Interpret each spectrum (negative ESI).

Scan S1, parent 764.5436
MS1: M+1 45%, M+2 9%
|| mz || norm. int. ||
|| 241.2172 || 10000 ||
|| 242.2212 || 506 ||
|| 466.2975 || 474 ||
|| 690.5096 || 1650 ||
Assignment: Lipid: PC 15:0_15:0 (C38H76NO8P, [M+CH3COO]-). tR 9.7 min. Collision energy 30.
Annotated peaks: m/z 241.2172 C15H29O2- | m/z 690.5096 C37H73NO8P- (loss of C3H6O2)

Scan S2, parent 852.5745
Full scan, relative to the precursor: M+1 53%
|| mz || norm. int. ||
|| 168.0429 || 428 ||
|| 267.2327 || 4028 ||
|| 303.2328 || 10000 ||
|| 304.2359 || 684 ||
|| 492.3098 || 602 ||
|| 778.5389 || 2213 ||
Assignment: phosphatidylcholine; PC 17:1_20:4; C45H80NO8P; [M+CH3COO]-. Chain lengths come from the fragments; sn-positions and double-bond positions are open. tR 9.8 min. Collision energy 30.
Annotated peaks: m/z 168.0429 C4H11NO4P- | m/z 267.2327 C17H31O2- | m/z 303.2328 C20H31O2- | m/z 492.3098 C24H47NO7P- | m/z 778.5389 C44H77NO8P- (loss of C3H6O2)

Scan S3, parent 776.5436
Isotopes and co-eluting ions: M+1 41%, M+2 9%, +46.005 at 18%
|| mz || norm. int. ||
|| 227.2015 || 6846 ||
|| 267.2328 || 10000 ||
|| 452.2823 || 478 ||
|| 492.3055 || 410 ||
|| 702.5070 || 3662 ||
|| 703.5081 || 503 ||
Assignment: Head-group and chain ions give phosphatidylcholine: PC 14:0_17:1, C39H76NO8P, [M+CH3COO]-. tR 9.8 min. Collision energy 30.
Annotated peaks: m/z 227.2015 C14H27O2- | m/z 267.2328 C17H31O2- | m/z 702.5070 C38H73NO8P- (loss of C3H6O2)

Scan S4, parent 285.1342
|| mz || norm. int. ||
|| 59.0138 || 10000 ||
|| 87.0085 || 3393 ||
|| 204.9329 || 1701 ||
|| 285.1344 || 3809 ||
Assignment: Ion formula C14H21O6-; adduct and structure open. tR 9.8 min. Collision energy 30.
Annotated peaks: m/z 59.0138 C2H3O2- | m/z 87.0085 C3H3O3- (loss of C11H18O3) | m/z 285.1344 C14H21O6- precursor

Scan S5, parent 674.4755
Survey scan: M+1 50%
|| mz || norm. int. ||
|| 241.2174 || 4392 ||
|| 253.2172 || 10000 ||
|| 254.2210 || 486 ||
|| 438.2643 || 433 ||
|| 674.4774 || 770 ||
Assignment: Lipid: PE 15:0_16:1 (C36H70NO8P, [M-H]-). tR 9.8 min. Collision energy 30.
Annotated peaks: m/z 241.2174 C15H29O2- | m/z 253.2172 C16H29O2- | m/z 674.4774 C36H69NO8P- precursor

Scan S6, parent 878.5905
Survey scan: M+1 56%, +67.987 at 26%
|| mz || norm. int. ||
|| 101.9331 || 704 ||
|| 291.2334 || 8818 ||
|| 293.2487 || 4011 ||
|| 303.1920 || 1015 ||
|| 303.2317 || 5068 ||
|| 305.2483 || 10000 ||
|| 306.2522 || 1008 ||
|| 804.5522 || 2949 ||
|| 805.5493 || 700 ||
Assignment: Fragments are those of a phosphatidylcholine. Mass fits PC 39:6, C47H82NO8P, as [M+CH3COO]-. Sum composition; the individual chains are not resolved. tR 9.8 min. Collision energy 30.
Annotated peaks: m/z 291.2334 C19H31O2- | m/z 293.2487 C19H33O2- | m/z 305.2483 C20H33O2- | m/z 804.5522 C46H79NO8P- (loss of C3H6O2)

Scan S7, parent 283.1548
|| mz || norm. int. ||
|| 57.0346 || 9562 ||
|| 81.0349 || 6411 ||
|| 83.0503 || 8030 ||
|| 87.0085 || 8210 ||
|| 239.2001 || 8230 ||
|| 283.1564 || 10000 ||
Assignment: Ion formula C15H23O5-; adduct and structure open. tR 9.8 min. Collision energy 30.
Annotated peaks: m/z 57.0346 C3H5O- | m/z 81.0349 C5H5O- | m/z 83.0503 C5H7O- | m/z 87.0085 C3H3O3- (loss of C12H20O2) | m/z 283.1564 C15H23O5- precursor

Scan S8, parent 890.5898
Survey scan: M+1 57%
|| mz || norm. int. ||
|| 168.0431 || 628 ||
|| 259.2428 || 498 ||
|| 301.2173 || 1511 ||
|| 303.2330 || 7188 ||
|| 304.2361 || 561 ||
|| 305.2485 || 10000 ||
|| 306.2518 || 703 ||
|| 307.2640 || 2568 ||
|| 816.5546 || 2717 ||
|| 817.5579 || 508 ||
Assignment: Head-group and chain ions give phosphatidylcholine: PC 20:3_20:4, C48H82NO8P, [M+CH3COO]-. Double-bond positions are not determined. tR 9.9 min. Collision energy 30.
Annotated peaks: m/z 168.0431 C4H11NO4P- | m/z 259.2428 C19H31- | m/z 301.2173 C20H29O2- | m/z 303.2330 C20H31O2- | m/z 305.2485 C20H33O2- | m/z 307.2640 C20H35O2- | m/z 816.5546 C47H79NO8P- (loss of C3H6O2)

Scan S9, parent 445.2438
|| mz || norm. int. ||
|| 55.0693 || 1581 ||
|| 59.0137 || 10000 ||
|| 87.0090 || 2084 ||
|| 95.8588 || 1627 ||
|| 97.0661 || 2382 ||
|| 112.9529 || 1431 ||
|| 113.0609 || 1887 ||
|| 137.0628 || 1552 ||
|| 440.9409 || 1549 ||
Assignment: Ion formula C22H37O9-; adduct and structure open. tR 9.9 min. Collision energy 30.
Annotated peaks: m/z 59.0137 C2H3O2- | m/z 87.0090 C3H3O3- | m/z 97.0661 C6H9O- | m/z 113.0609 C6H9O2-

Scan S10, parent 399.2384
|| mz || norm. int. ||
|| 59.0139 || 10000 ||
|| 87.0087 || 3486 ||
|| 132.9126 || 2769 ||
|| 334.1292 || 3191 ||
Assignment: Ion formula C21H35O7-; adduct and structure open. tR 9.9 min. Collision energy 30.
Annotated peaks: m/z 59.0139 C2H3O2- | m/z 87.0087 C3H3O3-

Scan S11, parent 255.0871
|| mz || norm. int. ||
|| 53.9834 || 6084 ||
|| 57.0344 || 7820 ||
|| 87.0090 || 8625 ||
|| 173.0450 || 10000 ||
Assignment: Ion formula C12H15O6-; adduct and structure open. tR 9.9 min. Collision energy 30.
Annotated peaks: m/z 57.0344 C3H5O- (loss of C9H10O5) | m/z 87.0090 C3H3O3- (loss of C9H12O3) | m/z 173.0450 C7H9O5- (loss of C5H6O)

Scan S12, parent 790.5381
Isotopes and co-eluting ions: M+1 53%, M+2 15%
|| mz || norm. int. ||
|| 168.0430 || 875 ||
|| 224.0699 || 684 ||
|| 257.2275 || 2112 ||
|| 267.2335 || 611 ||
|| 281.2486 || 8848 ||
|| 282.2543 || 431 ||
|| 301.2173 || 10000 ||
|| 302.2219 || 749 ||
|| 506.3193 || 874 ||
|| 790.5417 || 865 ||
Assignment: Ion formula C45H77NO8P-; adduct and structure open. tR 10.0 min. Collision energy 30.
Annotated peaks: m/z 168.0430 C4H11NO4P- | m/z 224.0699 C7H15NO5P- | m/z 257.2275 C19H29- | m/z 267.2335 C17H31O2- | m/z 281.2486 C18H33O2- | m/z 301.2173 C20H29O2- | m/z 790.5417 C45H77NO8P- precursor

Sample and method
Organism or sample type: Caenorhabditis elegans
MS platform: Thermo Orbitrap ID-X Tribrid
Study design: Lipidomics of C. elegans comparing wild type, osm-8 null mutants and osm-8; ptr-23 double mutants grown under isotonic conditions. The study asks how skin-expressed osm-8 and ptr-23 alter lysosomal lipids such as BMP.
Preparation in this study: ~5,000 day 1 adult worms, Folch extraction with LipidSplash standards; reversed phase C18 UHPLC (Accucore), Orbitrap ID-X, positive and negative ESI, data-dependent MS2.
Time: day 1 adult
Method: negative mode lipidomics, C18
Material: whole worms (day 1 adults)
Genotype: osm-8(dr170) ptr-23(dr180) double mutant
Medium: NGM plates with OP50, 51 mM NaCl
Study: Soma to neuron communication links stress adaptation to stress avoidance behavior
